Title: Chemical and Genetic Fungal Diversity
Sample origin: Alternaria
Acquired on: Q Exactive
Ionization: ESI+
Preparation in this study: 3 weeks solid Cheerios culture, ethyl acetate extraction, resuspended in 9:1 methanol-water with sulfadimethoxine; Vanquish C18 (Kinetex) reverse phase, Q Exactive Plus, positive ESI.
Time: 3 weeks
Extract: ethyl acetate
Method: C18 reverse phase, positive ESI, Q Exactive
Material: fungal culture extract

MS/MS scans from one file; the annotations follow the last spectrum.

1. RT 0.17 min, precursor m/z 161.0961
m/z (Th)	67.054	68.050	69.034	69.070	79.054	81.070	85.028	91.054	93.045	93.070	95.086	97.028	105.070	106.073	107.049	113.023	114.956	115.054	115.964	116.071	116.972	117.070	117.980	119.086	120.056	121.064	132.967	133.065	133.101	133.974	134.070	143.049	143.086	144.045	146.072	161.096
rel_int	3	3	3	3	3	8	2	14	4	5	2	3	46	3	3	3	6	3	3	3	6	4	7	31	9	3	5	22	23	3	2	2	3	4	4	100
ann	C5H7+ (C6H6O lost)	-	C4H5O+ (C7H8 lost)	C5H9+ (C6H4O lost)	C6H7+ (C5H6O lost)	C6H9+ (C5H4O lost)	-	C7H7+ (C4H6O lost)	-	C7H9+ (C4H4O lost)	C7H11+ (C4H2O lost)	-	C8H9+ (C3H4O lost)	-	C7H7O+ (C4H6 lost)	-	-	C9H7+ (C2H6O lost)	-	-	-	C9H9+ (C2H4O lost)	-	C9H11+ (C2H2O lost)	-	C8H9O+ (C3H4 lost)	-	C9H9O+ (C2H4 lost)	C10H13+ (CO lost)	-	-	-	C11H11+ (H2O lost)	-	-	C11H13O+ precursor
2. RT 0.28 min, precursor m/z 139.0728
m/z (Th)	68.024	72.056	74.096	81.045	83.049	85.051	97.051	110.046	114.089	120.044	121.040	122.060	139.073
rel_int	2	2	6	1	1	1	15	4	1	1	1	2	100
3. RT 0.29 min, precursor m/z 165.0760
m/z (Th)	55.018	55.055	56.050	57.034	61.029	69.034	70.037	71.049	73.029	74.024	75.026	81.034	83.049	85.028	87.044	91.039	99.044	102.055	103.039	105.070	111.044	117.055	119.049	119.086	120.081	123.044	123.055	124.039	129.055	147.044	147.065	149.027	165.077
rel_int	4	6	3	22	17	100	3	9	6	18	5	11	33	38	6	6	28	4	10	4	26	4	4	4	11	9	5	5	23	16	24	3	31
ann	C3H3O+ (C3H10O4 lost)	C4H7+ (C2H6O5 lost)	-	C3H5O+ (C3H8O4 lost)	C2H5O2+ (C4H8O3 lost)	C4H5O+ (C2H8O4 lost)	-	C4H7O+ (C2H6O4 lost)	C3H5O2+ (C3H8O3 lost)	-	-	C5H5O+ (CH8O4 lost)	C5H7O+ (CH6O4 lost)	C4H5O2+ (C2H8O3 lost)	C4H7O2+ (C2H6O3 lost)	C3H7O3+ (C3H6O2 lost)	C5H7O2+ (CH6O3 lost)	-	C4H7O3+ (C2H6O2 lost)	-	C6H7O2+ (3 H2O lost)	-	-	-	-	-	-	-	C6H9O3+ (2 H2O lost)	-	C6H11O4+ (H2O lost)	-	C6H13O5+ precursor
4. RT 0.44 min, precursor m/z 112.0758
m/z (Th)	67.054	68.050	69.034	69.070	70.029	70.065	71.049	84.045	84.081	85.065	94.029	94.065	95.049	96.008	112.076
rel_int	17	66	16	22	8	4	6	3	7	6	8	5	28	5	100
ann	C5H7+ (CH3NO lost)	C4H6N+ (C2H4O lost)	C4H5O+ (C2H5N lost)	C5H9+ (HNCO lost)	C3H4NO+ (C3H6 lost)	C4H8N+ (C2H2O lost)	C4H7O+ (C2H3N lost)	C4H6NO+ (C2H4 lost)	C5H10N+ (CO lost)	C5H9O+ (HCN lost)	-	C6H8N+ (H2O lost)	C6H7O+ (NH3 lost)	-	C6H10NO+ precursor
5. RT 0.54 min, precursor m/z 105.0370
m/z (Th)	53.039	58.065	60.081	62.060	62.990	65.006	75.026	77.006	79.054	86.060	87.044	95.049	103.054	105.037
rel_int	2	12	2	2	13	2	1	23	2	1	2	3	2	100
ann	C4H5+ (H4OS lost)	-	-	-	CH3OS+ (C3H6 lost)	CH5OS+ (C3H4 lost)	C3H7S+ (CH2O lost)	C2H5OS+ (C2H4 lost)	-	-	-	-	-	C4H9OS+ precursor
6. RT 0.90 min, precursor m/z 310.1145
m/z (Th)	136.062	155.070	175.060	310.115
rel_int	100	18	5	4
ann	C5H6N5+ (C7H10O5 lost)	C8H11O3+ (C4H5N5O2 lost)	C7H11O5+ (C5H5N5 lost)	C12H16N5O5+ precursor
7. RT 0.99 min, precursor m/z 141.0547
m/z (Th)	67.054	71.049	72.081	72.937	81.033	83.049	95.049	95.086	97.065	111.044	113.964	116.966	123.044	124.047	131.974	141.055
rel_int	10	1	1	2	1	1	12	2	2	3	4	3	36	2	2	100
ann	C5H7+ (C2H2O3 lost)	-	-	-	C5H5O+ (C2H4O2 lost)	-	C6H7O+ (CH2O2 lost)	-	C6H9O+ (CO2 lost)	C6H7O2+ (CH2O lost)	-	-	C7H7O2+ (H2O lost)	-	-	C7H9O3+ precursor
8. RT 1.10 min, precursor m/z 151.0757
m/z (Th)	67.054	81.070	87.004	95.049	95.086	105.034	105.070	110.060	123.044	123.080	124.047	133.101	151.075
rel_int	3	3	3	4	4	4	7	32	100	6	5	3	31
ann	-	-	-	C6H7O+ (C3H4O lost)	C7H11+ (C2O2 lost)	-	C8H9+ (CH2O2 lost)	-	C7H7O2+ (C2H4 lost)	C8H11O+ (CO lost)	-	-	C9H11O2+ precursor

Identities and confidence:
1 (161.0961): Composition C11H13O+; not identified further.
2 (139.0728): Composition C4H7N6+; not identified further. Possibly formed in the source.
3 (165.0760): Level 3: C6H14O6 | [M+H-H2O]+ | Mannitol or isomer | OCC(O)C(O)C(O)C(O)CO
4 (112.0758): Composition C6H10NO+; not identified further.
5 (105.0370): C4H9OS+; most likely C4H8OS as [M+H]+. No structure assigned.
Candidates for C4H8OS [M+H]+, with the chance of each: tetrahydrothiophene 1-oxide, O=S1CCCC1 0.26; something else 0.74
6 (310.1145): C12H16N5O5+; most likely C12H15N5O5 as [M+H]+. No structure assigned.
Candidates for C12H15N5O5 [M+H]+, with the chance of each: CC(=O)OCC1OC(n2cnc3c(N)ncnc32)C(O)C1O 0.24; CC(=O)OC1C(O)C(CO)OC1n1cnc2c(N)ncnc21 0.08; CC(=O)OC1C(CO)OC(n2cnc3c(N)ncnc32)C1O 0.06; something else 0.62
7 (141.0547): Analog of 2,5-dihydroxybenzoic acid (O=C(O)c1cc(O)ccc1O); mass difference -13.9793, +H2 -O. Likely C7H8O3, observed as [M+H]+. Probably a carbonyl reduced to CH2; the site is not known. The link is tentative.
8 (151.0757): Composition C9H11O2+; not identified further.
